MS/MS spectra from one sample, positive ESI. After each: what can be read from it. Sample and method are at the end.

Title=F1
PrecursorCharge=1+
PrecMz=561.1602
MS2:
- 415.1021/100 [C21H19O9+]
- 397.0917/31 [C21H17O8+]
- 379.0816/8 [C21H15O7+]
- 313.0705/10 [C17H13O6+]
- 311.0546/5
- 283.0601/5 [C16H11O5+]
$$$$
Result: C27H29O13+; most likely C27H28O13 as [M+H]+. No structure assigned. Confidence 0.96. Observed at 318 s.
Candidates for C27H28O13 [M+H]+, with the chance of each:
  Apimaysin, CC1OC(c2c(O)cc3oc(-c4ccc(O)cc4)cc(=O)c3c2O)C(OC2OC(C)C(O)C(O)C2O)C(O)C1=O (0.30)
  CC1OC(c2c(O)cc(O)c3c(=O)cc(-c4ccc(O)cc4)oc23)C(OC2OC(C)C(O)C(O)C2O)C(=O)C1O (0.24)
  other (0.46)

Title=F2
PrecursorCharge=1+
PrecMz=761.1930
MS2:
- 615.1313/5
- 583.1080/6 [C28H23O14+]
- 463.1231/8 [C22H23O11+]
- 445.1109/9
- 431.0971/33 [C21H19O10+]
- 427.1022/28 [C22H19O9+]
- 413.0865/100 [C21H17O9+]
- 409.0918/16 [C22H17O8+]
- 395.0760/69 [C21H15O8+]
- 369.0598/24
- 367.0808/19
- 339.0494/4
- 329.0652/23
- 327.0497/10 [C17H11O7+]
- 315.0500/18 [C16H11O7+]
- 299.0817/25
- 299.0512/9
- 287.0544/5
- 221.0442/4
- 197.0079/4 [C8H5O6+]
- 153.0182/83
- 111.0443/6 [C6H7O2+]
- 83.0498/4 [C5H7O+]
$$$$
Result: C35H37O19+; most likely C35H36O19 as [M+H]+. No structure assigned. Confidence 0.92. Observed at 318 s.

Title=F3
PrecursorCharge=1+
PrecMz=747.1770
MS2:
- 601.1201/6 [C28H25O15+]
- 449.1068/46
- 431.0966/45
- 413.0866/68 [C21H17O9+]
- 397.0919/5 [C21H17O8+]
- 395.0759/30 [C21H15O8+]
- 383.0766/6 [C20H15O8+]
- 353.0648/11
- 329.0651/23
- 327.0497/9 [C17H11O7+]
- 311.0536/5
- 299.0810/30
- 299.0510/8
- 287.0544/26
- 221.0450/4 [C11H9O5+]
- 153.0182/100
- 111.0443/4 [C6H7O2+]
$$$$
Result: C34H35O19+; most likely C34H34O19 as [M+H]+. No structure assigned. Confidence 0.99. Observed at 318 s.

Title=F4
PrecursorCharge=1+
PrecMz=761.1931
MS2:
- 615.1323/6
- 583.1068/8
- 565.0931/5
- 463.1228/9
- 445.1099/6
- 431.0973/25 [C21H19O10+]
- 427.1024/29 [C22H19O9+]
- 413.0865/100 [C21H17O9+]
- 409.0915/20 [C22H17O8+]
- 395.0761/74 [C21H15O8+]
- 369.0604/21 [C19H13O8+]
- 367.0812/16 [C20H15O7+]
- 329.0654/21 [C17H13O7+]
- 327.0493/12
- 315.0493/14
- 299.0764/19 [C13H15O8+]
- 299.0520/10
- 287.0555/6 [C15H11O6+]
- 153.0182/68
- 111.0444/5 [C6H7O2+]
$$$$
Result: C35H37O19+; most likely C35H36O19 as [M+H]+. No structure assigned. Likely class: Flavonoids. Confidence 0.92. Observed at 319 s.

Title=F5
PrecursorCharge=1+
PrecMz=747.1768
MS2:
- 583.1047/5
- 449.1076/49 [C21H21O11+]
- 431.0970/52 [C21H19O10+]
- 413.0865/65 [C21H17O9+]
- 397.0913/4
- 395.0761/31 [C21H15O8+]
- 383.0744/6
- 367.0817/5 [C20H15O7+]
- 353.0653/8 [C19H13O7+]
- 329.0652/23
- 327.0496/8
- 299.0815/28
- 299.0515/10
- 287.0544/26
- 153.0182/100
- 129.0549/5 [C6H9O3+]
- 111.0444/6 [C6H7O2+]
- 83.0496/6 [C5H7O+]
$$$$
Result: C34H35O19+; most likely C34H34O19 as [M+H]+. No structure assigned. Confidence 0.99. Observed at 319 s.

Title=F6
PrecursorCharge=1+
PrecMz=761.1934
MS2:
- 615.1345/10 [C29H27O15+]
- 583.1082/12 [C28H23O14+]
- 565.0993/4 [C28H21O13+]
- 463.1242/13 [C22H23O11+]
- 445.1127/11 [C22H21O10+]
- 431.0971/32 [C21H19O10+]
- 427.1021/31 [C22H19O9+]
- 413.0866/100 [C21H17O9+]
- 409.0913/19
- 395.0761/64 [C21H15O8+]
- 369.0607/19 [C19H13O8+]
- 367.0814/12 [C20H15O7+]
- 329.0653/16 [C17H13O7+]
- 327.0494/13
- 315.0497/16 [C16H11O7+]
- 299.0821/23
- 299.0516/11
- 287.0552/7 [C15H11O6+]
- 221.0446/4 [C11H9O5+]
- 153.0182/81
- 129.0547/6 [C6H9O3+]
- 111.0443/5 [C6H7O2+]
- 85.0290/8 [C4H5O2+]
- 71.0498/5 [C4H7O+]
$$$$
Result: C35H37O19+; most likely C35H36O19 as [M+H]+. No structure assigned. Confidence 0.92. Observed at 321 s.

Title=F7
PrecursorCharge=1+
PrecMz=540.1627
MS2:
- 540.1597/43 [C24H23FN7O7+ (precursor)]
- 522.1548/10 [C24H21FN7O6+]
- 395.0762/27
- 146.0924/100 [C5H12N3O2+]
- 91.0542/6 [C7H7+]
$$$$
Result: Formula C24H22FN7O7 ([M+H]+), rings plus double bonds: 17. No structure assigned. Observed at 321 s.

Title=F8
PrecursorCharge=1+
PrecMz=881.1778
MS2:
- 583.1073/10
- 413.0864/29 [C21H17O9+]
- 395.0764/28 [C21H15O8+]
- 327.0490/6
- 299.0820/15
- 299.0516/6
- 263.0539/5
- 153.0182/100
- 111.0445/10 [C6H7O2+]
$$$$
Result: The ion is C41H37O22+. This ion alone may not settle the call. Confidence 0.90. Observed at 321 s.

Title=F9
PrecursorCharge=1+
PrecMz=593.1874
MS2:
- 593.1907/7 [C28H33O14+ (precursor)]
- 447.1310/21 [C22H23O10+]
- 429.1202/11 [C22H21O9+]
- 415.1023/74 [C21H19O9+]
- 411.1085/17 [C22H19O8+]
- 397.0915/100 [C21H17O8+]
- 393.0989/9
- 385.0936/4 [C20H17O8+]
- 379.0809/59
- 353.0653/46 [C19H13O7+]
- 351.0860/24 [C20H15O6+]
- 323.0923/7 [C19H15O5+]
- 313.0706/53 [C17H13O6+]
- 311.0551/9 [C17H11O6+]
- 299.0550/51 [C16H11O6+]
- 283.0591/17
- 271.0598/4
- 129.0547/8 [C6H9O3+]
- 85.0290/17 [C4H5O2+]
- 71.0498/11 [C4H7O+]
$$$$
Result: C28H33O14+; most likely C28H32O14 as [M+H]+. No structure assigned. Confidence 0.94. Observed at 321 s.

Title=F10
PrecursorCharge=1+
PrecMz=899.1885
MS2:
- 601.1187/27 [C28H25O15+]
- 583.1075/17
- 565.0995/6 [C28H21O13+]
- 431.0985/7 [C21H19O10+]
- 413.0870/47 [C21H17O9+]
- 413.0368/5 [C16H13O13+]
- 395.0753/33
- 383.0770/5 [C20H15O8+]
- 341.0652/6
- 329.0674/6 [C17H13O7+]
- 299.0800/24
- 153.0182/100
- 111.0442/6 [C6H7O2+]
- 83.0498/5 [C5H7O+]
$$$$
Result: C41H39O23+; most likely C41H38O23 as [M+H]+. No structure assigned. Confidence 0.93. Observed at 322 s.

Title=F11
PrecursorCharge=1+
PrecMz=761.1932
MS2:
- 615.1351/12 [C29H27O15+]
- 583.1075/10
- 463.1233/13 [C22H23O11+]
- 445.1118/8
- 431.0974/24 [C21H19O10+]
- 427.1024/28 [C22H19O9+]
- 413.0865/100 [C21H17O9+]
- 409.0915/16 [C22H17O8+]
- 395.0760/50 [C21H15O8+]
- 369.0598/9
- 367.0803/8
- 329.0654/12 [C17H13O7+]
- 327.0501/13 [C17H11O7+]
- 315.0498/10 [C16H11O7+]
- 299.0769/16 [C13H15O8+]
- 299.0529/12
- 287.0551/6 [C15H11O6+]
- 153.0182/57
- 85.0290/5 [C4H5O2+]
- 83.0497/4 [C5H7O+]
$$$$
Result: C35H37O19+; most likely C35H36O19 as [M+H]+. No structure assigned. Likely class: Flavonoids. Confidence 0.92. Observed at 322 s.

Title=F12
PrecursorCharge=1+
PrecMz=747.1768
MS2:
- 449.1073/42
- 431.0974/47 [C21H19O10+]
- 413.0862/66
- 399.0966/10
- 398.0953/12
- 397.0920/13 [C21H17O8+]
- 395.0763/27 [C21H15O8+]
- 383.0753/5
- 381.0874/7 [C10H21O15+]
- 380.0848/8
- 379.0805/8
- 353.0660/9 [C19H13O7+]
- 329.0650/20
- 327.0491/7
- 311.0557/7 [C17H11O6+]
- 300.0796/5
- 299.0815/27
- 299.0511/9
- 287.0546/25
- 283.0609/6 [C16H11O5+]
- 263.0543/4
- 245.0446/4 [C13H9O5+]
- 221.0442/5
- 197.0086/5 [C8H5O6+]
- 154.0218/6
- 153.0182/100
- 129.0546/5 [C6H9O3+]
- 111.0445/7 [C6H7O2+]
- 83.0497/5 [C5H7O+]
- 69.0342/4 [C4H5O+]
$$$$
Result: C34H35O19+; most likely C34H34O19 as [M+H]+. No structure assigned. Likely class: Flavonoids. Confidence 0.97. Observed at 322 s.

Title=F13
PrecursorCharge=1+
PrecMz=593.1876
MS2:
- 447.1309/18 [C22H23O10+]
- 429.1187/18 [C22H21O9+]
- 415.1021/68 [C21H19O9+]
- 411.1075/30 [C22H19O8+]
- 397.0916/100 [C21H17O8+]
- 393.0965/14
- 379.0810/94
- 353.0651/27
- 351.0861/39 [C20H15O6+]
- 337.0340/4
- 323.0918/9 [C19H15O5+]
- 323.0541/4
- 313.0704/32
- 311.0554/10 [C17H11O6+]
- 299.0549/62 [C16H11O6+]
- 295.0609/5 [C17H11O5+]
- 283.0600/27 [C16H11O5+]
- 271.0603/6 [C15H11O5+]
- 129.0546/6 [C6H9O3+]
- 85.0290/15 [C4H5O2+]
- 71.0499/11 [C4H7O+]
$$$$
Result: C28H33O14+; most likely C28H32O14 as [M+H]+. No structure assigned. Confidence 0.96. Observed at 323 s.

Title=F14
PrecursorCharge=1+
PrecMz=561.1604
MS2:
- 561.1599/12 [C27H29O13+ (precursor)]
- 415.1021/100 [C21H19O9+]
- 397.0915/36 [C21H17O8+]
- 379.0813/11 [C21H15O7+]
- 371.0765/14 [C19H15O8+]
- 353.0648/10
- 313.0703/13
- 311.0531/5
- 299.0545/6
- 283.0601/5 [C16H11O5+]
$$$$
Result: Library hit: CC1OC(c2c(O)cc3oc(-c4ccc(O)cc4)cc(=O)c3c2O)C(OC2OC(C)C(O)C(O)C2O)C(O)C1=O; C27H28O13; [M+H]+. Stereochemistry is not determined. Observed at 323 s.

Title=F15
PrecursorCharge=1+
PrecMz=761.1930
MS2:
- 761.1899/4 [C35H37O19+ (precursor)]
- 747.4907/4
- 615.1355/17 [C29H27O15+]
- 583.1075/15
- 463.1230/19
- 445.1133/14 [C22H21O10+]
- 431.0975/25 [C21H19O10+]
- 427.1023/32 [C22H19O9+]
- 413.0866/100 [C21H17O9+]
- 409.0924/16 [C22H17O8+]
- 395.0761/51 [C21H15O8+]
- 369.0603/8 [C19H13O8+]
- 367.0818/9 [C20H15O7+]
- 329.0663/9 [C17H13O7+]
- 327.0504/15 [C17H11O7+]
- 315.0486/10
- 311.0560/4 [C17H11O6+]
- 299.0774/16 [C13H15O8+]
- 299.0534/15
- 287.0539/10
- 153.0182/67
- 111.0441/4 [C6H7O2+]
$$$$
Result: C35H37O19+; most likely C35H36O19 as [M+H]+. No structure assigned. Confidence 0.91. Observed at 323 s.

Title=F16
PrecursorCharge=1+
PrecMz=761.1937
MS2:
- 761.1911/5 [C35H37O19+ (precursor)]
- 615.1342/15 [C29H27O15+]
- 583.1097/13 [C28H23O14+]
- 565.0956/6
- 463.1234/15 [C22H23O11+]
- 445.1126/10 [C22H21O10+]
- 431.0973/25 [C21H19O10+]
- 427.1022/26 [C22H19O9+]
- 413.0865/100 [C21H17O9+]
- 409.0919/14 [C22H17O8+]
- 395.0763/49 [C21H15O8+]
- 367.0815/7 [C20H15O7+]
- 329.0634/8
- 327.0500/13 [C17H11O7+]
- 315.0502/8 [C16H11O7+]
- 299.0780/13 [C13H15O8+]
- 299.0539/16
- 287.0554/7 [C15H11O6+]
- 153.0182/59
- 111.0443/5 [C6H7O2+]
$$$$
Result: C35H37O19+; most likely C35H36O19 as [M+H]+. No structure assigned. Likely class: Flavonoids. Confidence 0.92. Observed at 325 s.

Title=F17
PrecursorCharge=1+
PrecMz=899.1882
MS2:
- 601.1183/39 [C28H25O15+]
- 583.1095/19 [C28H23O14+]
- 431.0954/10
- 413.0860/50
- 395.0754/28
- 327.0511/4 [C17H11O7+]
- 299.0804/24
- 263.0549/5 [C13H11O6+]
- 221.0437/4
- 153.0182/100
- 111.0442/6 [C6H7O2+]
- 83.0496/6 [C5H7O+]
$$$$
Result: C41H39O23+; most likely C41H38O23 as [M+H]+. No structure assigned. Confidence 0.93. Observed at 325 s.

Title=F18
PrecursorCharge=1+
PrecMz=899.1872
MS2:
- 601.1190/38 [C28H25O15+]
- 583.1076/24
- 565.0947/5
- 431.0965/9
- 413.0864/46 [C21H17O9+]
- 395.0768/28 [C21H15O8+]
- 299.0794/18
- 197.0083/5 [C8H5O6+]
- 153.0182/100
- 111.0446/8 [C6H7O2+]
$$$$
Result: C41H39O23+; most likely C41H38O23 as [M+H]+. No structure assigned. Likely class: Flavonoids. Confidence 0.94. Observed at 326 s.

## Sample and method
Sample origin: Mimosa
Acquired on: Orbitrap Fusion
Study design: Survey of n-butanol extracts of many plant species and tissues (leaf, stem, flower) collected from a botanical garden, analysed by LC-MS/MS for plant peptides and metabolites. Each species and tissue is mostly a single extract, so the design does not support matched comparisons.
Setting: botanical garden, adult live plants
Project: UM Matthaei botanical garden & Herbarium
Keywords: Plant peptides
